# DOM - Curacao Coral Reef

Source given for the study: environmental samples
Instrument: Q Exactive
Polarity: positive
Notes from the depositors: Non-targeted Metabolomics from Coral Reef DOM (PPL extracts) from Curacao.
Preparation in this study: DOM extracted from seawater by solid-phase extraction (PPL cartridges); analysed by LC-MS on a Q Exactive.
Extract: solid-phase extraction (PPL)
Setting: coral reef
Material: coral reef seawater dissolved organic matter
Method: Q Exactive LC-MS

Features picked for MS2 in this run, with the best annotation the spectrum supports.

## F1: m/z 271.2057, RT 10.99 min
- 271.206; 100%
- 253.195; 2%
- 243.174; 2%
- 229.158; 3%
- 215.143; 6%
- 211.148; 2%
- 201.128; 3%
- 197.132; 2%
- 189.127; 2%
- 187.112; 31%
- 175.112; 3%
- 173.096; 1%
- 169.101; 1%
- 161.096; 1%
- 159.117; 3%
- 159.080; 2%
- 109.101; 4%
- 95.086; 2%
Composition C19H27O+; not identified further.
Peaks:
95.086 C7H11+
109.101 C8H13+
159.080 C11H11O+
159.117 C12H15+
161.096 C11H13O+
169.101 C13H13+
173.096 C12H13O+
175.112 C12H15O+
187.112 C13H15O+
189.127 C13H17O+
197.132 C15H17+
201.128 C14H17O+
211.148 C16H19+
215.143 C15H19O+
229.158 C16H21O+
243.174 C17H23O+
253.195 C19H25+
271.206 C19H27O+ (precursor)

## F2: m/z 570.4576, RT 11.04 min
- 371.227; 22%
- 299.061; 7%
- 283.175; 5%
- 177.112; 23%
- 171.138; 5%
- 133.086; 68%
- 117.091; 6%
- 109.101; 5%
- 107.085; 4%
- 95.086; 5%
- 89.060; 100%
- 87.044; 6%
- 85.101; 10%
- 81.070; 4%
C29H64NO9+; most likely C29H60O9 as [M+NH4]+. No structure assigned. Class: Organooxygen compounds.
Peaks:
81.070 C6H9+
85.101 C6H13+
87.044 C4H7O2+
89.060 C4H9O2+
95.086 C7H11+
107.085 C8H11+
109.101 C8H13+
117.091 C6H13O2+
133.086 C6H13O3+
171.138 C10H19O2+
177.112 C8H17O4+
283.175 C12H27O7+
371.227 C16H35O9+
Chance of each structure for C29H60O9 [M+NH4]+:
CCCCCCCCCCCCCOCCOCCOCCOCCOCCOCCOCCOCCO: 30%
CC(C)CCCCCCCCCCOCCOCCOCCOCCOCCOCCOCCOCCO: 7%
other: 63%

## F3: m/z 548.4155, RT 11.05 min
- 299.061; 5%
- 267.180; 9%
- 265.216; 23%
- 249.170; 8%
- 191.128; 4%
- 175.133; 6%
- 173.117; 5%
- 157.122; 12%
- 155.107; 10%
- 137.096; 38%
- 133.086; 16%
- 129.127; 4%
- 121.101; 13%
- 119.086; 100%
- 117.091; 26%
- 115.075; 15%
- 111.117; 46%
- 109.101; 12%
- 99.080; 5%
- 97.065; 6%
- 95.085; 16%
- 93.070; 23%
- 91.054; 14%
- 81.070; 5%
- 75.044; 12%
Composition C27H59NNaO8+; not identified further. This ion alone may not settle the call.
Peaks:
75.044 C3H7O2+
81.070 C6H9+
91.054 C7H7+
93.070 C7H9+
95.085 C7H11+
97.065 C6H9O+
99.080 C6H11O+
109.101 C8H13+
111.117 C8H15+
115.075 C6H11O2+
117.091 C6H13O2+
119.086 C9H11+
121.101 C9H13+
129.127 C8H17O+
137.096 C9H13O+
155.107 C9H15O2+
157.122 C9H17O2+
173.117 C9H17O3+
175.133 C9H19O3+
191.128 C9H19O4+
249.170 C12H25O5+
265.216 C17H29O2+
267.180 C12H27O6+

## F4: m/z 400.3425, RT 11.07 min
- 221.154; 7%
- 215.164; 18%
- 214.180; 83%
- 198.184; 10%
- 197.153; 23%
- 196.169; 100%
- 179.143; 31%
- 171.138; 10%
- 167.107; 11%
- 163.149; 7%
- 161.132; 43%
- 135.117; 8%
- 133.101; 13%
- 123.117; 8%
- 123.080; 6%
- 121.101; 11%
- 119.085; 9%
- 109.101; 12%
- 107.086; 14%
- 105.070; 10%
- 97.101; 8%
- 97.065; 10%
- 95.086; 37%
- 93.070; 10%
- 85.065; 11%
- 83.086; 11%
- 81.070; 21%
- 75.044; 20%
Composition C23H46NO4+; not identified further.
Peaks:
75.044 C3H7O2+
81.070 C6H9+
83.086 C6H11+
85.065 C5H9O+
93.070 C7H9+
95.086 C7H11+
97.065 C6H9O+
97.101 C7H13+
105.070 C8H9+
107.086 C8H11+
109.101 C8H13+
119.085 C9H11+
121.101 C9H13+
123.080 C8H11O+
123.117 C9H15+
133.101 C10H13+
135.117 C10H15+
161.132 C12H17+
163.149 C12H19+
167.107 C10H15O2+
171.138 C10H19O2+
179.143 C12H19O+
196.169 C12H22NO+
197.153 C12H21O2+
198.184 C12H24NO+
214.180 C12H24NO2+
215.164 C12H23O3+

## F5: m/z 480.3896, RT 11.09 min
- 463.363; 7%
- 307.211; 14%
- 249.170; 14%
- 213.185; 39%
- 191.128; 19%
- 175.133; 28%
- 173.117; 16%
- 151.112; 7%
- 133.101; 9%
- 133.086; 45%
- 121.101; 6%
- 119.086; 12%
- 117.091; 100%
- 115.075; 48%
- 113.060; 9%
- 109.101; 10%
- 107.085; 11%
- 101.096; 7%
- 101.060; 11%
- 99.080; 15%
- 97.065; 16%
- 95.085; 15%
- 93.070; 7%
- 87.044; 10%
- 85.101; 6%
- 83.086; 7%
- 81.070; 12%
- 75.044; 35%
C25H54NO7+; most likely C25H50O7 as [M+NH4]+. No structure assigned.
Peaks:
75.044 C3H7O2+
81.070 C6H9+
83.086 C6H11+
85.101 C6H13+
87.044 C4H7O2+
93.070 C7H9+
95.085 C7H11+
97.065 C6H9O+
99.080 C6H11O+
101.060 C5H9O2+
101.096 C6H13O+
107.085 C8H11+
109.101 C8H13+
113.060 C6H9O2+
115.075 C6H11O2+
117.091 C6H13O2+
119.086 C9H11+
121.101 C9H13+
133.101 C10H13+
151.112 C10H15O+
173.117 C9H17O3+
175.133 C9H19O3+
191.128 C9H19O4+
213.185 C13H25O2+
249.170 C12H25O5+
307.211 C15H31O6+
463.363 C25H51O7+

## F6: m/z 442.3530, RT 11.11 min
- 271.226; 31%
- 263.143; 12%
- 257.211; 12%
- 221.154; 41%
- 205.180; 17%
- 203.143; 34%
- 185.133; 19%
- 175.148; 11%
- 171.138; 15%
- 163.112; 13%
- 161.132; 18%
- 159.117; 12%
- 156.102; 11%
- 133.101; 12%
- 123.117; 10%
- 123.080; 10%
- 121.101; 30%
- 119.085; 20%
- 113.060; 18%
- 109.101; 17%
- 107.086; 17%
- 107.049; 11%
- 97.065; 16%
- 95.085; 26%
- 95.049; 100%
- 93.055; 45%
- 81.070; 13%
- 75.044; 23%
Composition C25H48NO5+; not identified further.
Peaks:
75.044 C3H7O2+
81.070 C6H9+
93.055 C3H9O3+
95.049 C6H7O+
95.085 C7H11+
97.065 C6H9O+
107.049 C7H7O+
107.086 C8H11+
109.101 C8H13+
113.060 C6H9O2+
119.085 C9H11+
121.101 C9H13+
123.080 C8H11O+
123.117 C9H15+
133.101 C10H13+
156.102 C8H14NO2+
159.117 C12H15+
161.132 C12H17+
163.112 C11H15O+
171.138 C10H19O2+
175.148 C13H19+
185.133 C14H17+
203.143 C14H19O+
205.180 C11H25O3+
221.154 C14H21O2+
257.211 C15H29O3+
271.226 C16H31O3+

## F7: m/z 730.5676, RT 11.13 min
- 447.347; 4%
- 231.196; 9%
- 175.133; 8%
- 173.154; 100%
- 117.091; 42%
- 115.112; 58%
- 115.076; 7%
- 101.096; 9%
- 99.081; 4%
C37H80NO12+; most likely C37H76O12 as [M+NH4]+. No structure assigned. Class: Organooxygen compounds.
Peaks:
99.081 C6H11O+
101.096 C6H13O+
115.076 C6H11O2+
115.112 C7H15O+
117.091 C6H13O2+
173.154 C10H21O2+
175.133 C9H19O3+
231.196 C13H27O3+
Chance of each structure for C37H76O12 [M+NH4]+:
CCCCOCC(C)OCC(C)OCC(C)OCC(C)OCC(C)OCC(C)OCC(C)OCC(C)OCC(C)OCC(C)OCC(C)O: 38%
CCCCOC(C)COC(C)COC(C)COC(C)COC(C)COC(C)COC(C)COC(C)COC(C)COC(C)COC(C)CO: 13%
CCCCOCCCOCCCOCCCOCCCOCCCOCCCOCCCOCCCOCCCOCCCOCCCO: 3%
other: 46%

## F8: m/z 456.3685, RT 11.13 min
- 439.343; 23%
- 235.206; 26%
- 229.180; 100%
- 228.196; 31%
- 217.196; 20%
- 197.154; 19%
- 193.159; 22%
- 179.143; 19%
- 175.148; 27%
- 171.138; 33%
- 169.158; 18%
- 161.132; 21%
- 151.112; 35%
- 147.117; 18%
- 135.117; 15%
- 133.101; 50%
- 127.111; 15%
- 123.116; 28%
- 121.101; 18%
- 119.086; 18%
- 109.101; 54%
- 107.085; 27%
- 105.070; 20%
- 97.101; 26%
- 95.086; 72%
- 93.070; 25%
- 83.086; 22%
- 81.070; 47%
Ion formula probably C26H50NO5+.
Peaks:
81.070 C6H9+
83.086 C6H11+
93.070 C7H9+
95.086 C7H11+
97.101 C7H13+
105.070 C8H9+
107.085 C8H11+
109.101 C8H13+
119.086 C9H11+
121.101 C9H13+
123.116 C9H15+
127.111 C8H15O+
133.101 C10H13+
135.117 C10H15+
147.117 C11H15+
151.112 C10H15O+
161.132 C12H17+
169.158 C11H21O+
171.138 C10H19O2+
175.148 C13H19+
179.143 C12H19O+
193.159 C13H21O+
197.154 C12H21O2+
217.196 C16H25+
228.196 C13H26NO2+
229.180 C13H25O3+
235.206 C16H27O+
439.343 C26H47O5+

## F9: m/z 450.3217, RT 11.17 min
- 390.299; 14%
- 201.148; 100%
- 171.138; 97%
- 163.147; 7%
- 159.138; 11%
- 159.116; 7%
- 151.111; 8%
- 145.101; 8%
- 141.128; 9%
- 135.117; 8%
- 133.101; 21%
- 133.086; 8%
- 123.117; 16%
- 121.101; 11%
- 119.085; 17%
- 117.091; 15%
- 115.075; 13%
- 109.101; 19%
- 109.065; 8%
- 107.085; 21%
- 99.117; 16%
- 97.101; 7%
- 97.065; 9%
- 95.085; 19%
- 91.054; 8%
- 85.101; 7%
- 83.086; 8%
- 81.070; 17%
Ion formula probably C26H44NO5+.
Peaks:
81.070 C6H9+
83.086 C6H11+
85.101 C6H13+
91.054 C7H7+
95.085 C7H11+
97.065 C6H9O+
97.101 C7H13+
99.117 C7H15+
107.085 C8H11+
109.065 C7H9O+
109.101 C8H13+
115.075 C6H11O2+
117.091 C6H13O2+
119.085 C9H11+
121.101 C9H13+
123.117 C9H15+
133.101 C10H13+
135.117 C10H15+
141.128 C9H17O+
145.101 C11H13+
151.111 C10H15O+
159.116 C12H15+
159.138 C9H19O2+
163.147 C12H19+
171.138 C10H19O2+
201.148 C11H21O3+
390.299 C24H40NO3+

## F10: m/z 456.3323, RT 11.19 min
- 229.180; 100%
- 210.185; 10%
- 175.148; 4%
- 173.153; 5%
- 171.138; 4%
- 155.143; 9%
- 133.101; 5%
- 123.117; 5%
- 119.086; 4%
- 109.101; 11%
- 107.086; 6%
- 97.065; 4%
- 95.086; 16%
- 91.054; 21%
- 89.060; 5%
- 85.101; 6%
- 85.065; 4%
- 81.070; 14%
Ion formula probably C25H46NO6+.
Peaks:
81.070 C6H9+
85.065 C5H9O+
85.101 C6H13+
91.054 C7H7+
95.086 C7H11+
97.065 C6H9O+
107.086 C8H11+
109.101 C8H13+
119.086 C9H11+
123.117 C9H15+
133.101 C10H13+
155.143 C10H19O+
171.138 C10H19O2+
173.153 C10H21O2+
175.148 C13H19+
210.185 C13H24NO+
229.180 C13H25O3+

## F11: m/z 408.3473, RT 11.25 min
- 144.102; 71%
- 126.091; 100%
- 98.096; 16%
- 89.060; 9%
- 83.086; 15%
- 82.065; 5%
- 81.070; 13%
C25H46NO3+; most likely C25H45NO3 as [M+H]+. No structure assigned.
Peaks:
81.070 C6H9+
82.065 C5H8N+
83.086 C6H11+
98.096 C6H12N+
126.091 C7H12NO+
144.102 C7H14NO2+

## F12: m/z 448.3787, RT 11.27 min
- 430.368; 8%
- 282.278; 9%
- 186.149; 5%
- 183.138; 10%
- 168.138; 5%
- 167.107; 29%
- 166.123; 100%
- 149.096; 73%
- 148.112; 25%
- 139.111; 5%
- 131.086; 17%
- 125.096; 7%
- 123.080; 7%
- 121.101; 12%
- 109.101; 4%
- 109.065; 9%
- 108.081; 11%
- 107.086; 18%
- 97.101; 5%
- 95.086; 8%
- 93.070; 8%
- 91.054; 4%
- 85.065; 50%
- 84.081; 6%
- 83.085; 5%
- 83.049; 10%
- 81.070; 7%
Composition C28H50NO3+; not identified further.
Peaks:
81.070 C6H9+
83.049 C5H7O+
83.085 C6H11+
84.081 C5H10N+
85.065 C5H9O+
91.054 C7H7+
93.070 C7H9+
95.086 C7H11+
97.101 C7H13+
107.086 C8H11+
108.081 C7H10N+
109.065 C7H9O+
109.101 C8H13+
121.101 C9H13+
123.080 C8H11O+
125.096 C8H13O+
131.086 C10H11+
139.111 C9H15O+
148.112 C10H14N+
149.096 C10H13O+
166.123 C10H16NO+
167.107 C10H15O2+
168.138 C10H18NO+
183.138 C11H19O2+
186.149 C10H20NO2+
282.278 C18H36NO+
430.368 C28H48NO2+

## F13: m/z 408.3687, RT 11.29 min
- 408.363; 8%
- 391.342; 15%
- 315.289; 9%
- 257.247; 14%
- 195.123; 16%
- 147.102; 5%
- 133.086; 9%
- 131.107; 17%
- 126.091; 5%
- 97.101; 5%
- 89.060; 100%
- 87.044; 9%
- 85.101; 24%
C22H50NO5+; most likely C22H46O5 as [M+NH4]+. No structure assigned. Class: Organooxygen compounds.
Peaks:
85.101 C6H13+
87.044 C4H7O2+
97.101 C7H13+
131.107 C7H15O2+
147.102 C7H15O3+
195.123 C8H19O5+
315.289 C19H39O3+
391.342 C22H47O5+
Chance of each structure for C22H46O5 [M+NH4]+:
CCCCCCCCCCCCOCCOCCOCC(C)OCC(C)O (in silico): 5%
2-[2-[2-(2-tetradecoxyethoxy)ethoxy]ethoxy]ethanol, CCCCCCCCCCCCCCOCCOCCOCCOCCO: 5%
other: 90%

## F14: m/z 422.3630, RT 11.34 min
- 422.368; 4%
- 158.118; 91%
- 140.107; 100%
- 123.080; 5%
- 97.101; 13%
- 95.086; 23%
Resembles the [M+H]+ spectrum of FA 18:1 amide of gamma-aminobutyric acid (m/z 368.3159); the precursor differs by +C4H6. Likely C26H47NO3, observed as [M+H]+. The formula is firmer than the structure.
Peaks:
95.086 C7H11+
97.101 C7H13+
123.080 C8H11O+
140.107 C8H14NO+
158.118 C8H16NO2+

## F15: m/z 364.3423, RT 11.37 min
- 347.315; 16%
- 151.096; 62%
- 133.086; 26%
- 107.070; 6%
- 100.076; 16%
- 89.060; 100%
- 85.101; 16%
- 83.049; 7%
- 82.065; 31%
Composition C20H46NO4+; not identified further. Class: Organooxygen compounds.
Peaks:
83.049 C5H7O+
85.101 C6H13+
107.070 C4H11O3+
151.096 C6H15O4+
347.315 C20H43O4+

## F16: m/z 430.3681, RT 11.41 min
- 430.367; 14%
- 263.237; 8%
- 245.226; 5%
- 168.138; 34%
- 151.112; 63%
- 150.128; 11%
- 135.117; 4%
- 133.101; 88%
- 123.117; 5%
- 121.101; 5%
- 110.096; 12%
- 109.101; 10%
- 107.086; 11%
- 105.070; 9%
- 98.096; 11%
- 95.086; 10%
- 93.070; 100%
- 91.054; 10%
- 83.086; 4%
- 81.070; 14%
Composition C28H48NO2+; not identified further.
Peaks:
81.070 C6H9+
83.086 C6H11+
91.054 C7H7+
93.070 C7H9+
95.086 C7H11+
98.096 C6H12N+
105.070 C8H9+
107.086 C8H11+
109.101 C8H13+
110.096 C7H12N+
121.101 C9H13+
123.117 C9H15+
133.101 C10H13+
135.117 C10H15+
150.128 C10H16N+
151.112 C10H15O+
168.138 C10H18NO+
245.226 C18H29+
263.237 C18H31O+
430.367 C28H48NO2+ (precursor)

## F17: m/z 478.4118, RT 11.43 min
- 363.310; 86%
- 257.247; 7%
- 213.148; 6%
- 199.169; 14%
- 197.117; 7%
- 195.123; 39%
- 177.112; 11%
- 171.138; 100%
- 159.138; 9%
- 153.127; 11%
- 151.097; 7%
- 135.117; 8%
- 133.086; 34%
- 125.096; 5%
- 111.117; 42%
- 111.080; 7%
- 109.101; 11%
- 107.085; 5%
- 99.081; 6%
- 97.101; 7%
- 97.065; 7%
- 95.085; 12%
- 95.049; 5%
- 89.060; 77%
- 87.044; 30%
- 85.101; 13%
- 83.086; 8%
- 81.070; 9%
C26H56NO6+; most likely C26H52O6 as [M+NH4]+. No structure assigned.
Peaks:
81.070 C6H9+
83.086 C6H11+
85.101 C6H13+
87.044 C4H7O2+
95.049 C6H7O+
95.085 C7H11+
97.065 C6H9O+
97.101 C7H13+
99.081 C6H11O+
107.085 C8H11+
109.101 C8H13+
111.080 C7H11O+
111.117 C8H15+
125.096 C8H13O+
135.117 C10H15+
151.097 C6H15O4+
153.127 C10H17O+
159.138 C9H19O2+
171.138 C10H19O2+
195.123 C8H19O5+
197.117 C11H17O3+
199.169 C12H23O2+
213.148 C12H21O3+
257.247 C16H33O2+
363.310 C20H43O5+

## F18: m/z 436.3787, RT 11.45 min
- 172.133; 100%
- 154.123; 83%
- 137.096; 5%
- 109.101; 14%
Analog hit: FA 18:1 amide of gamma-aminobutyric acid | [M+H]+ | delta +68.0626 | +C5H8. So [M+H]+ of C27H49NO3. Treat the relationship as a lead only.
Peaks:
109.101 C8H13+
154.123 C9H16NO+
172.133 C9H18NO2+

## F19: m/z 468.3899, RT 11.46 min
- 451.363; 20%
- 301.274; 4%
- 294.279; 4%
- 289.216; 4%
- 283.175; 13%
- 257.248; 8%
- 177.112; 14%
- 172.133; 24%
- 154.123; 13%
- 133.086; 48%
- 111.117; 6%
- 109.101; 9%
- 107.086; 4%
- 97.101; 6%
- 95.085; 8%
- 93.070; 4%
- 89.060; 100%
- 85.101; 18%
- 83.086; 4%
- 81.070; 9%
Composition C24H54NO7+; not identified further. This ion alone may not settle the call.
Peaks:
81.070 C6H9+
83.086 C6H11+
85.101 C6H13+
93.070 C7H9+
95.085 C7H11+
97.101 C7H13+
107.086 C8H11+
109.101 C8H13+
111.117 C8H15+
154.123 C9H16NO+
172.133 C9H18NO2+
257.248 C16H33O2+
283.175 C12H27O7+
451.363 C24H51O7+

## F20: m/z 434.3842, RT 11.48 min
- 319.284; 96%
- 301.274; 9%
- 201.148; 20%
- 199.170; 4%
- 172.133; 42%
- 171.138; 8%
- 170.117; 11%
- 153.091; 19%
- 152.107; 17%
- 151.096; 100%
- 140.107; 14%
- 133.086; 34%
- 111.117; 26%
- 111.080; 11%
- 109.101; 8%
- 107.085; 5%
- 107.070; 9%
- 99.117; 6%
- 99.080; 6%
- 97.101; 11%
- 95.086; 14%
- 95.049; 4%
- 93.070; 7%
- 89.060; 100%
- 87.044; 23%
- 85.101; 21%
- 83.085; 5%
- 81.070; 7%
Composition C24H52NO5+; not identified further.
Peaks:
81.070 C6H9+
83.085 C6H11+
85.101 C6H13+
87.044 C4H7O2+
93.070 C7H9+
95.049 C6H7O+
95.086 C7H11+
97.101 C7H13+
99.080 C6H11O+
99.117 C7H15+
107.070 C4H11O3+
107.085 C8H11+
109.101 C8H13+
111.080 C7H11O+
111.117 C8H15+
151.096 C6H15O4+
152.107 C9H14NO+
153.091 C9H13O2+
170.117 C9H16NO2+
171.138 C10H19O2+
172.133 C9H18NO2+
199.170 C12H23O2+
201.148 C11H21O3+
301.274 C18H37O3+
319.284 C18H39O4+

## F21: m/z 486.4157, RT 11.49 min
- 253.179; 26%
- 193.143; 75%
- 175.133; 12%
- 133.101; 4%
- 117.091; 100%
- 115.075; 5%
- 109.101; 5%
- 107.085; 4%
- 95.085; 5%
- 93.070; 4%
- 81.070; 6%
Precursor ion composition C28H56NO5+; no structure assigned.
Peaks:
81.070 C6H9+
93.070 C7H9+
95.085 C7H11+
107.085 C8H11+
109.101 C8H13+
115.075 C6H11O2+
117.091 C6H13O2+
133.101 C10H13+
175.133 C9H19O3+
193.143 C9H21O4+
253.179 C15H25O3+

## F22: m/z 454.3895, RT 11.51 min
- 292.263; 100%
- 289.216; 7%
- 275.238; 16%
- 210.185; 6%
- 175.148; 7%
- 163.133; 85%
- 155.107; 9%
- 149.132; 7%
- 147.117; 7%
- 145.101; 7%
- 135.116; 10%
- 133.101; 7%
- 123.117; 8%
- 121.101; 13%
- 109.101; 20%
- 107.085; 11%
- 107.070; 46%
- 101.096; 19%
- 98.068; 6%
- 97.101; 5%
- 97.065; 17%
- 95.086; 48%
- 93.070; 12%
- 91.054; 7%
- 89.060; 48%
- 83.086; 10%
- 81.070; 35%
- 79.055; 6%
Ion formula probably C27H52NO4+.
Peaks:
79.055 C6H7+
81.070 C6H9+
83.086 C6H11+
91.054 C7H7+
93.070 C7H9+
95.086 C7H11+
97.065 C6H9O+
97.101 C7H13+
101.096 C6H13O+
107.070 C4H11O3+
107.085 C8H11+
109.101 C8H13+
121.101 C9H13+
123.117 C9H15+
133.101 C10H13+
135.116 C10H15+
145.101 C11H13+
147.117 C11H15+
149.132 C11H17+
155.107 C9H15O2+
163.133 C8H19O3+
175.148 C13H19+
210.185 C13H24NO+
292.263 C19H34NO+
